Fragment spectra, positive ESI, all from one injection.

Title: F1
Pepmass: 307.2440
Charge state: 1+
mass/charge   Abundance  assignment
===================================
    84.0067         386
    90.9683         425
    97.1002         429    C7H13+
   101.0953         664   C6H13O+
   113.0586         576 C6H9O2+ (loss of C10H26O3)
   114.0624         454
   115.1106       10000 C7H15O+ (loss of C9H20O4)
   117.0900        5703 C6H13O2+ (loss of C10H22O3)
   173.1518        9028 C10H21O2+ (loss of C6H14O3)
//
Ion C16H35O5+, likely [M+H]+ of C16H34O5; structure open. Class: Organooxygen compounds. It comes off at 251 s.

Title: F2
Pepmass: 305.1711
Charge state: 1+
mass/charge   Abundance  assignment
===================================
    90.9759        2076
    91.0533         512     C7H7+
    99.0432        1580   C5H7O2+
   105.0690        1447     C8H9+
   113.0585        2448 C6H9O2+ (loss of C12H16O2)
   114.0621        1713
   129.0686         327
   143.0842        4177 C11H11+ (loss of C7H14O4)
   157.0999        6860 C12H13+ (loss of C6H12O4)
   169.0779         852
   171.1158         330
   185.1310        3762 C14H17+ (loss of C4H8O4)
   195.1147         278
   199.1098        1134 C14H15O+ (loss of C4H10O3)
   213.1255       10000 C15H17O+ (loss of C3H8O3)
   241.1200        7549 C16H17O2+ (loss of C2H8O2)
   249.0675         322
   273.1465        1177 C17H21O3+ (loss of CH4O)
//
Ion formula C18H25O4+; adduct and structure open. It comes off at 303 s.

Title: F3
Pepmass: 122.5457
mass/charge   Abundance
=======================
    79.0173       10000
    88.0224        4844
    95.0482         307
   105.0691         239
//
Not annotated. It comes off at 311 s.

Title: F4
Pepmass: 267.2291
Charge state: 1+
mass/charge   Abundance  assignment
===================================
    81.0693        1909 C6H9+ (loss of C11H22O2)
    83.0850        1931 C6H11+ (loss of C11H20O2)
    85.0641        5151 C5H9O+ (loss of C12H22O)
    95.0848        5649 C7H11+ (loss of C10H20O2)
    98.9833        4746
   107.0846        4783 C8H11+ (loss of C9H20O2)
   109.1003       10000 C8H13+ (loss of C9H18O2)
   119.0846        1606 C9H11+ (loss of C8H20O2)
   121.1001        3135 C9H13+ (loss of C8H18O2)
   123.1156        4355 C9H15+ (loss of C8H16O2)
   127.1106        1555 C8H15O+ (loss of C9H16O)
   135.1155        3376 C10H15+ (loss of C7H16O2)
   137.1314        1339 C10H17+ (loss of C7H14O2)
   151.1469        1151 C11H19+ (loss of C6H12O2)
   175.1468        1462
   191.1773        2578 C14H23+ (loss of C3H8O2)
   249.2183        1208 C17H29O+ (loss of H2O)
   267.2302        1227 precursor
//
Ion C17H31O2+, likely [M+H]+ of C17H30O2; structure open. It comes off at 315 s.

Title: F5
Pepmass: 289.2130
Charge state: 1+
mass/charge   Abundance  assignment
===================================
    85.0642       10000    C5H9O+
    90.9759        5312
    95.0845        2013 C7H11+ (loss of C12H18O2)
   119.0848        1907 C9H11+ (loss of C10H18O2)
   133.1000        5879 C10H13+ (loss of C9H16O2)
   147.1153        2076 C11H15+ (loss of C8H14O2)
   157.0999        2333 C12H13+ (loss of C7H16O2)
   159.1152        2515 C12H15+ (loss of C7H14O2)
   161.1311        2744 C12H17+ (loss of C7H12O2)
   171.1152        2026 C13H15+ (loss of C6H14O2)
   173.1311        2617 C13H17+ (loss of C6H12O2)
   197.1307        4832
   211.1458        2703 C16H19+ (loss of C3H10O2)
   213.1615        3621 C16H21+ (loss of C3H8O2)
   215.1416        3108 C15H19O+ (loss of C4H10O)
   253.1925        4875 C19H25+ (loss of 2 H2O)
   271.2029        7725 C19H27O+ (loss of H2O)
   289.2131        4382 precursor
//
Ion formula C19H29O2+; adduct and structure open. It comes off at 317 s.
Chance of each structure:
11% Dehydroepiandrosterone, CC12CCC3C(CC=C4CC(O)CCC43C)C1CCC2=O as [M+H]+
8% CC12CC(O)C3C(CCC4CC(O)CCC43C)C1CCC2=O as [M+H-H2O]+
5% CC12CCC3C(CCC4C5OC5CCC34C)C1CCC2=O as [M+H]+
5% CC12CCC3C(CCC45OC4CCCC35C)C1CCC2=O as [M+H]+
3% 6,17-Dihydroxyandrostan-3-one #, CC12CCC3C(CC(O)C4CC(=O)CCC43C)C1CCC2O as [M+H-H2O]+
68% something else

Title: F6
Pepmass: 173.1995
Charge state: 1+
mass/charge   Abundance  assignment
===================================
    90.9026         862
   100.1112       10000 C6H14N+ (loss of C4H11N)
   128.1422        6606 C8H18N+ (loss of C2H7N)
   131.9284         765
   149.9391        2522
   173.1993         699 precursor
//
Ion C10H25N2+, likely [M+H]+ of C10H24N2; structure open. Class: Organonitrogen compounds. It comes off at 438 s.

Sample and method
Source: Homo sapiens
Instrument: Q Exactive
Study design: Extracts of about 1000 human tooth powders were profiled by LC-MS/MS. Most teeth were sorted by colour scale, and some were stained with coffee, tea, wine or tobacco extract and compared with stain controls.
Extract: methanol-water (1:1)
Material: tooth powder
Method: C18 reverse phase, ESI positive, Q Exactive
Clinical group: no disease reported
Project: phase2 1000 teeth
